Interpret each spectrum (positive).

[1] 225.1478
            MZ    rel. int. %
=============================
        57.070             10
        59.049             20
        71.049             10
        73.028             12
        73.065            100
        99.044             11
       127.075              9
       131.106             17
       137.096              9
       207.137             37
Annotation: Ion formula C13H21O3+; adduct and structure open. Estimated probability 1.00. tR 31.4 min.
Peak assignments: 57.070 = C4H9+; 59.049 = C3H7O+; 71.049 = C4H7O+; 73.028 = C3H5O2+; 73.065 = C4H9O+; 99.044 = C5H7O2+; 127.075 = C7H11O2+; 131.106 = C7H15O2+; 137.096 = C9H13O+; 207.137 = C13H19O2+

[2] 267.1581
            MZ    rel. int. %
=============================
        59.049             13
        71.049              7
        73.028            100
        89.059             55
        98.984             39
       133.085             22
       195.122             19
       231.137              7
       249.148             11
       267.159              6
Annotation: C15H23O4+; most likely C15H22O4 as [M+H]+. No structure assigned. Estimated probability 0.95. tR 31.5 min.
Peak assignments: 59.049 = C3H7O+; 71.049 = C4H7O+; 73.028 = C3H5O2+; 231.137 = C15H19O2+; 249.148 = C15H21O3+; 267.159 = C15H23O4+ (precursor)

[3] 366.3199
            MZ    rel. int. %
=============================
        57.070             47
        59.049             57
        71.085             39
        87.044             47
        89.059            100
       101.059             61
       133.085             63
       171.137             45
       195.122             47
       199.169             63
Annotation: Ion formula C19H44NO5+; adduct and structure open. Estimated probability 1.00. tR 31.5 min.
Peak assignments: 57.070 = C4H9+; 59.049 = C3H7O+; 71.085 = C5H11+; 87.044 = C4H7O2+; 101.059 = C5H9O2+; 171.137 = C10H19O2+; 195.122 = C8H19O5+; 199.169 = C12H23O2+

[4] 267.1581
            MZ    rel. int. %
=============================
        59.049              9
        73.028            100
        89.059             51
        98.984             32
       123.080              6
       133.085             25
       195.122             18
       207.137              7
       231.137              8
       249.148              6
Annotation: C15H23O4+; most likely C15H22O4 as [M+H]+. No structure assigned. Estimated probability 0.95. tR 31.5 min.
Peak assignments: 59.049 = C3H7O+; 73.028 = C3H5O2+; 123.080 = C8H11O+; 207.137 = C13H19O2+; 231.137 = C15H19O2+; 249.148 = C15H21O3+

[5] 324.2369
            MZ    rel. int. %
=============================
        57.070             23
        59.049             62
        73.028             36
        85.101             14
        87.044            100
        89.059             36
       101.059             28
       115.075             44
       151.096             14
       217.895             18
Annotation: C15H34NO6+; most likely C15H30O6 as [M+NH4]+. No structure assigned. Estimated probability 0.94. tR 31.4 min.
Peak assignments: 57.070 = C4H9+; 59.049 = C3H7O+; 73.028 = C3H5O2+; 85.101 = C6H13+; 87.044 = C4H7O2+; 89.059 = C4H9O2+; 101.059 = C5H9O2+; 115.075 = C6H11O2+; 151.096 = C6H15O4+

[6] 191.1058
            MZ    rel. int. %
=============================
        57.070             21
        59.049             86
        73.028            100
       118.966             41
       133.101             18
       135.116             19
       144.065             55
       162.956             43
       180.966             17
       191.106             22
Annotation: Ion formula C12H15O2+; adduct and structure open. Estimated probability 0.99. tR 31.5 min.
Peak assignments: 57.070 = C4H9+; 59.049 = C3H7O+; 73.028 = C3H5O2+; 133.101 = C10H13+; 135.116 = C10H15+; 191.106 = C12H15O2+ (precursor)

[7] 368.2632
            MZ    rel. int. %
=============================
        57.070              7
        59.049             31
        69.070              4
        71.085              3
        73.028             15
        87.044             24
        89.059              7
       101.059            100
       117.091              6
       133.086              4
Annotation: C17H38NO7+; most likely C17H34O7 as [M+NH4]+. No structure assigned. Estimated probability 0.92. tR 31.5 min.
Peak assignments: 57.070 = C4H9+; 59.049 = C3H7O+; 73.028 = C3H5O2+; 87.044 = C4H7O2+; 89.059 = C4H9O2+; 101.059 = C5H9O2+; 117.091 = C6H13O2+

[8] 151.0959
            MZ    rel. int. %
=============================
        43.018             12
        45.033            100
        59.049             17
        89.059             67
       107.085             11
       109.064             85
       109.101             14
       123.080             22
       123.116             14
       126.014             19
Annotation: Ion formula C6H15O4+; adduct and structure open. May be an in-source fragment. Estimated probability 1.00. tR 31.5 min.
Peak assignments: 43.018 = C2H3O+; 45.033 = C2H5O+; 59.049 = C3H7O+; 89.059 = C4H9O2+

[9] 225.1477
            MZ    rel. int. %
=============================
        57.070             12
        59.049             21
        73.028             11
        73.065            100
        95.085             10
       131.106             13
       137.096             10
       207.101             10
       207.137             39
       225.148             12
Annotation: Ion formula C13H21O3+; adduct and structure open. Estimated probability 1.00. tR 31.4 min.
Peak assignments: 57.070 = C4H9+; 59.049 = C3H7O+; 73.028 = C3H5O2+; 73.065 = C4H9O+; 95.085 = C7H11+; 131.106 = C7H15O2+; 137.096 = C9H13O+; 207.137 = C13H19O2+; 225.148 = C13H21O3+ (precursor)

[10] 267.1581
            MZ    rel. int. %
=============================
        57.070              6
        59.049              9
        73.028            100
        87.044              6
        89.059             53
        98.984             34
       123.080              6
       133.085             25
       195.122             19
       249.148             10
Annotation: C15H23O4+; most likely C15H22O4 as [M+H]+. No structure assigned. Estimated probability 0.95. tR 31.5 min.
Peak assignments: 57.070 = C4H9+; 59.049 = C3H7O+; 73.028 = C3H5O2+; 87.044 = C4H7O2+; 123.080 = C8H11O+; 249.148 = C15H21O3+

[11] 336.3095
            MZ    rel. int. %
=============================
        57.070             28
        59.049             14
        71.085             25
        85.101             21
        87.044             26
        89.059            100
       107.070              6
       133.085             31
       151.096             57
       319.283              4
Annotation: Triethylene Glycol Monododecyl Ether, CCCCCCCCCCCCOCCOCCOCCO or a close isomer (C18H38O4, [M+NH4]+). Class: Organooxygen compounds. Estimated probability 0.91. tR 31.4 min.
Chance of each structure for C18H38O4 [M+NH4]+: Triethylene Glycol Monododecyl Ether, CCCCCCCCCCCCOCCOCCOCCO (34%); 2-[2-[2-(10-methylundecoxy)ethoxy]ethoxy]ethanol, CC(C)CCCCCCCCCOCCOCCOCCO (6%); 2-[2-[2-(3-methylundecoxy)ethoxy]ethoxy]ethanol, CCCCCCCCC(C)CCOCCOCCOCCO (5%); 2-[2-[2-(9-methylundecoxy)ethoxy]ethoxy]ethanol, CCC(C)CCCCCCCCOCCOCCOCCO (4%); 2-[2-[2-(5-methylundecoxy)ethoxy]ethoxy]ethanol, CCCCCCC(C)CCCCOCCOCCOCCO (3%); none of these (48%)
Peak assignments: 57.070 = C4H9+; 59.049 = C3H7O+; 71.085 = C5H11+; 85.101 = C6H13+; 87.044 = C4H7O2+; 107.070 = C4H11O3+; 151.096 = C6H15O4+; 319.283 = C18H39O4+

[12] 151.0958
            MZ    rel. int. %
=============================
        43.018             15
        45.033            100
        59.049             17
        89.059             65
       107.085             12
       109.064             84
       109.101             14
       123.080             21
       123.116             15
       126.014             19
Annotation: Ion formula C6H15O4+; adduct and structure open. May be an in-source fragment. Estimated probability 1.00. tR 31.5 min.
Peak assignments: 43.018 = C2H3O+; 45.033 = C2H5O+; 59.049 = C3H7O+; 89.059 = C4H9O2+

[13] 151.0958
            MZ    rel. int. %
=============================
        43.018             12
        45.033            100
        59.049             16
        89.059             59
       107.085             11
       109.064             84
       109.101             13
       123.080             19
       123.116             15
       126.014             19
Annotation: Ion formula C6H15O4+; adduct and structure open. May be an in-source fragment. Estimated probability 1.00. tR 31.5 min.
Peak assignments: 43.018 = C2H3O+; 45.033 = C2H5O+; 59.049 = C3H7O+; 89.059 = C4H9O2+

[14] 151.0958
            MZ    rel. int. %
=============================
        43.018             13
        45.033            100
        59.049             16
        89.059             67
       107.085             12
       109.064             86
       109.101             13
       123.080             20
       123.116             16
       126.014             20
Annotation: Ion formula C6H15O4+; adduct and structure open. May be an in-source fragment. Estimated probability 1.00. tR 31.5 min.
Peak assignments: 43.018 = C2H3O+; 45.033 = C2H5O+; 59.049 = C3H7O+; 89.059 = C4H9O2+

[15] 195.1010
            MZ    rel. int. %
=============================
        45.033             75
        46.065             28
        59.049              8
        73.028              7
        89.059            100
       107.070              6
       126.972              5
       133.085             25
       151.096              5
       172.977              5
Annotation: Ion formula C11H15O3+; adduct and structure open. Estimated probability 1.00. tR 31.4 min.
Peak assignments: 45.033 = C2H5O+; 59.049 = C3H7O+; 73.028 = C3H5O2+; 107.070 = C4H11O3+

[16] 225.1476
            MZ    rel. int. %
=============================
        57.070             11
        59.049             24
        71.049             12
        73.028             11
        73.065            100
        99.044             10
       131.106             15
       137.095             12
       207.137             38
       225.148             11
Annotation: Ion formula C13H21O3+; adduct and structure open. Estimated probability 1.00. tR 31.4 min.
Peak assignments: 57.070 = C4H9+; 59.049 = C3H7O+; 71.049 = C4H7O+; 73.028 = C3H5O2+; 73.065 = C4H9O+; 99.044 = C5H7O2+; 131.106 = C7H15O2+; 137.095 = C9H13O+; 207.137 = C13H19O2+; 225.148 = C13H21O3+ (precursor)

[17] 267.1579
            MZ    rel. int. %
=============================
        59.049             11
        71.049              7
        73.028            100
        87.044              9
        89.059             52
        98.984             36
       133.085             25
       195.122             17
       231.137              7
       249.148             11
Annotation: C15H23O4+; most likely C15H22O4 as [M+H]+. No structure assigned. Estimated probability 0.95. tR 31.5 min.
Peak assignments: 59.049 = C3H7O+; 71.049 = C4H7O+; 73.028 = C3H5O2+; 87.044 = C4H7O2+; 231.137 = C15H19O2+; 249.148 = C15H21O3+

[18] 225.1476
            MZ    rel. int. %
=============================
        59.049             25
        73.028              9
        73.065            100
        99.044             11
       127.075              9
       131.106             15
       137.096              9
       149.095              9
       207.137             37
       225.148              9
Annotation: Ion formula C13H21O3+; adduct and structure open. Estimated probability 1.00. tR 31.4 min.
Peak assignments: 59.049 = C3H7O+; 73.028 = C3H5O2+; 73.065 = C4H9O+; 99.044 = C5H7O2+; 127.075 = C7H11O2+; 131.106 = C7H15O2+; 137.096 = C9H13O+; 149.095 = C10H13O+; 207.137 = C13H19O2+; 225.148 = C13H21O3+ (precursor)

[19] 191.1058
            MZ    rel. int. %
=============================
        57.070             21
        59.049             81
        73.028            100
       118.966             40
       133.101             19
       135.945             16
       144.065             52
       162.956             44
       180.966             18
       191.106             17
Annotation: Ion formula C12H15O2+; adduct and structure open. Estimated probability 0.99. tR 31.4 min.
Peak assignments: 57.070 = C4H9+; 59.049 = C3H7O+; 73.028 = C3H5O2+; 133.101 = C10H13+; 191.106 = C12H15O2+ (precursor)

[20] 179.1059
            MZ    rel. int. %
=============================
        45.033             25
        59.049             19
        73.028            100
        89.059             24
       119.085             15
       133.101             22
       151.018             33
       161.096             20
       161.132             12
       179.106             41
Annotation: C11H15O2+; most likely C11H14O2 as [M+H]+. No structure assigned. Estimated probability 0.95. tR 31.5 min.
Peak assignments: 45.033 = C2H5O+; 59.049 = C3H7O+; 73.028 = C3H5O2+; 119.085 = C9H11+; 133.101 = C10H13+; 161.096 = C11H13O+; 179.106 = C11H15O2+ (precursor)

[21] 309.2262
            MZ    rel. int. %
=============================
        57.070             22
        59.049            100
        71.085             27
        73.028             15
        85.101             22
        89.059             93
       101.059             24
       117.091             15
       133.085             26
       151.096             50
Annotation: C15H33O6+; most likely C15H32O6 as [M+H]+. No structure assigned. Estimated probability 0.99. tR 31.5 min.
Peak assignments: 57.070 = C4H9+; 59.049 = C3H7O+; 71.085 = C5H11+; 73.028 = C3H5O2+; 85.101 = C6H13+; 89.059 = C4H9O2+; 101.059 = C5H9O2+; 117.091 = C6H13O2+; 133.085 = C6H13O3+; 151.096 = C6H15O4+

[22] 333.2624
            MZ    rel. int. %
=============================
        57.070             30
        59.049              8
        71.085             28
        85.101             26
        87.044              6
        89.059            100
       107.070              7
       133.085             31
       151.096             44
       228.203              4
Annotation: Ion formula C18H37O5+; adduct and structure open. Estimated probability 0.99. tR 31.5 min.
Chance of each structure: 2-[2-[2-[2-[(E)-dec-1-enoxy]ethoxy]ethoxy]ethoxy]ethanol, CCCCCCCCC=COCCOCCOCCOCCO as [M+H]+ (17%); 3,6,9,12,15-Pentaoxatricosan-1-ol, CCCCCCCCOCCOCCOCCOCCOCCO as [M+H-H2O]+ (13%); none of these (70%)
Peak assignments: 57.070 = C4H9+; 59.049 = C3H7O+; 71.085 = C5H11+; 85.101 = C6H13+; 87.044 = C4H7O2+; 107.070 = C4H11O3+; 151.096 = C6H15O4+

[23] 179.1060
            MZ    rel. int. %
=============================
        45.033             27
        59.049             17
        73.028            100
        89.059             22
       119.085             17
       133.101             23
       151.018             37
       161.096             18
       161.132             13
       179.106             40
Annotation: C11H15O2+; most likely C11H14O2 as [M+H]+. No structure assigned. Estimated probability 0.95. tR 31.5 min.
Peak assignments: 45.033 = C2H5O+; 59.049 = C3H7O+; 73.028 = C3H5O2+; 119.085 = C9H11+; 133.101 = C10H13+; 161.096 = C11H13O+; 179.106 = C11H15O2+ (precursor)

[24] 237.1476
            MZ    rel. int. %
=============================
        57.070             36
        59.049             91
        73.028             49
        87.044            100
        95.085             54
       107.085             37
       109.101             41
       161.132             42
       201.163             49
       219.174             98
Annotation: C14H21O3+; most likely C14H20O3 as [M+H]+. No structure assigned. Estimated probability 0.96. tR 31.4 min.
Peak assignments: 57.070 = C4H9+; 59.049 = C3H7O+; 73.028 = C3H5O2+; 87.044 = C4H7O2+; 95.085 = C7H11+; 107.085 = C8H11+; 109.101 = C8H13+; 161.132 = C12H17+

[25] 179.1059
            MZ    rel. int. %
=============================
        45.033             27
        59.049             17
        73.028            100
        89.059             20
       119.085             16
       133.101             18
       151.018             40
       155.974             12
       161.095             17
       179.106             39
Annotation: C11H15O2+; most likely C11H14O2 as [M+H]+. No structure assigned. Estimated probability 0.95. tR 31.5 min.
Peak assignments: 45.033 = C2H5O+; 59.049 = C3H7O+; 73.028 = C3H5O2+; 119.085 = C9H11+; 133.101 = C10H13+; 161.095 = C11H13O+; 179.106 = C11H15O2+ (precursor)

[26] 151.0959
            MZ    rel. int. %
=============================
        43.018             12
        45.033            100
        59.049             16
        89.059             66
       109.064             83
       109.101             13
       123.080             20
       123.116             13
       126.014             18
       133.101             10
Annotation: Ion formula C6H15O4+; adduct and structure open. May be an in-source fragment. Estimated probability 1.00. tR 31.5 min.
Peak assignments: 43.018 = C2H3O+; 45.033 = C2H5O+; 59.049 = C3H7O+; 89.059 = C4H9O2+

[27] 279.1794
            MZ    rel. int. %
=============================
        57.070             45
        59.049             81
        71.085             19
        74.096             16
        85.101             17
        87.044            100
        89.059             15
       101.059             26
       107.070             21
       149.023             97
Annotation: Ion formula C13H27O6+; adduct and structure open. Estimated probability 0.91. tR 31.5 min.
Peak assignments: 57.070 = C4H9+; 59.049 = C3H7O+; 71.085 = C5H11+; 85.101 = C6H13+; 87.044 = C4H7O2+; 89.059 = C4H9O2+; 101.059 = C5H9O2+; 107.070 = C4H11O3+

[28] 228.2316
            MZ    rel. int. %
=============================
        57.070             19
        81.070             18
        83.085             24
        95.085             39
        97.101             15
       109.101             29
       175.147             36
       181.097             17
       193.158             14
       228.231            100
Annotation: C14H30NO+; most likely C14H29NO as [M+H]+. No structure assigned. Estimated probability 0.93. tR 31.4 min.
Chance of each structure for C14H29NO [M+H]+: 2-aminotetradec-3-en-1-ol, CCCCCCCCCCC=CC(N)CO (13%); none of these (87%)
Peak assignments: 57.070 = C4H9+; 81.070 = C6H9+; 83.085 = C6H11+; 95.085 = C7H11+; 97.101 = C7H13+; 109.101 = C8H13+; 228.231 = C14H30NO+ (precursor)

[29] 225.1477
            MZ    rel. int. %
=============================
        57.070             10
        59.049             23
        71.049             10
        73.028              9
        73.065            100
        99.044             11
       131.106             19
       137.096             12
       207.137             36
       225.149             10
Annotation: Ion formula C13H21O3+; adduct and structure open. Estimated probability 1.00. tR 31.4 min.
Peak assignments: 57.070 = C4H9+; 59.049 = C3H7O+; 71.049 = C4H7O+; 73.028 = C3H5O2+; 73.065 = C4H9O+; 99.044 = C5H7O2+; 131.106 = C7H15O2+; 137.096 = C9H13O+; 207.137 = C13H19O2+; 225.149 = C13H21O3+ (precursor)

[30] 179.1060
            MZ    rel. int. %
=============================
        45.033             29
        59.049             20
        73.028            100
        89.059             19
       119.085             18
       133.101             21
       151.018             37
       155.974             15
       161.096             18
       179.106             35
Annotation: C11H15O2+; most likely C11H14O2 as [M+H]+. No structure assigned. Estimated probability 0.95. tR 31.5 min.
Peak assignments: 45.033 = C2H5O+; 59.049 = C3H7O+; 73.028 = C3H5O2+; 119.085 = C9H11+; 133.101 = C10H13+; 161.096 = C11H13O+; 179.106 = C11H15O2+ (precursor)

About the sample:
Species: Archangium primigenium
Acquired on: Orbitrap Fusion
Run details: method: Orbitrap Fusion
Dataset: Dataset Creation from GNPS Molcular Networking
Tags: Archangium
